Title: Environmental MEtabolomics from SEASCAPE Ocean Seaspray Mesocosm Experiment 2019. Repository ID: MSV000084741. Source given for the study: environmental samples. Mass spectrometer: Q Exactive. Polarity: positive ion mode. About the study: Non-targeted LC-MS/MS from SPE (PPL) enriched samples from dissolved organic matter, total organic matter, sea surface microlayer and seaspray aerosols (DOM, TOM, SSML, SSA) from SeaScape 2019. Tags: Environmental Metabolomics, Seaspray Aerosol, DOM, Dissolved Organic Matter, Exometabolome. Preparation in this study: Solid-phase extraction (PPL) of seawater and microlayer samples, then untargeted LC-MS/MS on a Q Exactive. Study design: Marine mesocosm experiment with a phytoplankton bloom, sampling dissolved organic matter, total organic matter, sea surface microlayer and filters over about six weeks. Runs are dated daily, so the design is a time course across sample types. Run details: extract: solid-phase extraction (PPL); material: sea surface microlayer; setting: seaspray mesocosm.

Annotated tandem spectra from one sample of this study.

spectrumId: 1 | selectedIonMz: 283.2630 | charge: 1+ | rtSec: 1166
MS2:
m/z: 55.0767 | RelativeIntensity: 23
m/z: 89.0591 | RelativeIntensity: 100
m/z: 95.0855 | RelativeIntensity: 39 | ann: C7H11+
m/z: 97.1009 | RelativeIntensity: 33 | ann: C7H13+
m/z: 101.9819 | RelativeIntensity: 29
m/z: 107.0850 | RelativeIntensity: 45 | ann: C8H11+
m/z: 121.1004 | RelativeIntensity: 31 | ann: C9H13+
m/z: 143.9908 | RelativeIntensity: 29
m/z: 168.0666 | RelativeIntensity: 26
m/z: 177.9192 | RelativeIntensity: 26
//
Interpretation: Composition C18H35O2+; not identified further. Confidence 0.97.
Structure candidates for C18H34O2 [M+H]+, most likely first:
- 11E-Hexadecenyl acetate, CCCCC=CCCCCCCCCCCOC(C)=O: 0.27
- CCOC(=O)CCCCCCCCC1CCCCCC1 (in silico): 0.05
- 12Z-Hexadecenyl acetate, CCCC=CCCCCCCCCCCCOC(C)=O: 0.05
- hexyl 6-cyclohexylhexanoate, CCCCCCOC(=O)CCCCCC1CCCCC1: 0.04
- something else: 0.59

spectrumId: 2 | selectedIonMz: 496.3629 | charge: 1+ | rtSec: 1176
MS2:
m/z: 83.0488 | RelativeIntensity: 10 | ann: C5H7O+
m/z: 95.0849 | RelativeIntensity: 5 | ann: C7H11+
m/z: 109.1004 | RelativeIntensity: 5 | ann: C8H13+
m/z: 111.1161 | RelativeIntensity: 4 | ann: C8H15+
m/z: 125.0588 | RelativeIntensity: 7 | ann: C7H9O2+
m/z: 135.1168 | RelativeIntensity: 7 | ann: C10H15+
m/z: 143.0700 | RelativeIntensity: 100 | ann: C7H11O3+
m/z: 291.2308 | RelativeIntensity: 4 | ann: C19H31O2+
//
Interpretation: C28H50NO6+; most likely C28H46O6 as [M+NH4]+. No structure assigned. Confidence 0.94.

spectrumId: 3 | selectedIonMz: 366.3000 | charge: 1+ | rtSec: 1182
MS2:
m/z: 130.1588 | RelativeIntensity: 100 | ann: C8H20N+
m/z: 149.1322 | RelativeIntensity: 6 | ann: C11H17+
m/z: 151.1479 | RelativeIntensity: 4 | ann: C11H19+
m/z: 156.1381 | RelativeIntensity: 17 | ann: C9H18NO+
m/z: 195.1377 | RelativeIntensity: 22 | ann: C12H19O2+
m/z: 292.2268 | RelativeIntensity: 28 | ann: C18H30NO2+
m/z: 320.2944 | RelativeIntensity: 45 | ann: C21H38NO+
m/z: 348.2893 | RelativeIntensity: 44 | ann: C22H38NO2+
m/z: 366.2998 | RelativeIntensity: 54 | ann: C22H40NO3+ (precursor)
//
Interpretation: C22H40NO3+; most likely C22H39NO3 as [M+H]+. No structure assigned. Confidence 0.91.

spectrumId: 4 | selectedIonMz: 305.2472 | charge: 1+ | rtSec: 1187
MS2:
m/z: 79.0541 | RelativeIntensity: 7 | ann: C6H7+
m/z: 81.0696 | RelativeIntensity: 100 | ann: C6H9+
m/z: 95.0852 | RelativeIntensity: 7 | ann: C7H11+
m/z: 109.0645 | RelativeIntensity: 57 | ann: C7H9O+
m/z: 109.1009 | RelativeIntensity: 10 | ann: C8H13+
m/z: 115.0751 | RelativeIntensity: 9 | ann: C6H11O2+
m/z: 123.1167 | RelativeIntensity: 9 | ann: C9H15+
m/z: 137.1322 | RelativeIntensity: 8 | ann: C10H17+
m/z: 305.2474 | RelativeIntensity: 5 | ann: C20H33O2+ (precursor)
//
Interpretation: Composition C20H33O2+; not identified further. Confidence 1.00.

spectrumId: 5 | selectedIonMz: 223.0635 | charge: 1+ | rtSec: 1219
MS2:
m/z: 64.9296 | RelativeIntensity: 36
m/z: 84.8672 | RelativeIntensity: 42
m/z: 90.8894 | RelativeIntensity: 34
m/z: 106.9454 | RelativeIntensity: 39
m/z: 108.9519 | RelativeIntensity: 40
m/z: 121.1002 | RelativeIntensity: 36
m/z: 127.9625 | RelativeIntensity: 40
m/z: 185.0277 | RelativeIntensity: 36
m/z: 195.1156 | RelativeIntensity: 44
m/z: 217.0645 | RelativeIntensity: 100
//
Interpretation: No annotation.
